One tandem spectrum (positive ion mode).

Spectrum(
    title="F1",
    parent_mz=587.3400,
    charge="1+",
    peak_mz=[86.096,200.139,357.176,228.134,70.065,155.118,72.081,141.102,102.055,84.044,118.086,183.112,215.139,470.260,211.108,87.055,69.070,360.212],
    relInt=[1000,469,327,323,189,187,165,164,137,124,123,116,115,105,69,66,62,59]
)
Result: Ion C26H47N6O9+, likely [M+H]+ of C26H46N6O9; structure open. It comes off at 4.4 min.
Fragment ions: 69.070: C5H9+ | 70.065: C4H8N+ | 72.081: C4H10N+ | 84.044: C4H6NO+ | 86.096: C5H12N+ | 87.055: C3H7N2O+ | 102.055: C4H8NO2+ | 118.086: C5H12NO2+ | 141.102: C7H13N2O+ | 155.118: C8H15N2O+ | 183.112: C9H15N2O2+ | 200.139: C9H18N3O2+ | 211.108: C10H15N2O3+ | 215.139: C10H19N2O3+ | 228.134: C10H18N3O3+ | 357.176: C15H25N4O6+ | 360.212: C16H30N3O6+ | 470.260: C21H36N5O7+

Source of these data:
Source: Mus musculus
Instrument: Q Exactive
Material: feces
Extract: 70% methanol
Genotype: heterozygous Baat knockout
Title: BAAT knockout mouse metabolome
Tags: Mouse, bile acid, BAAT
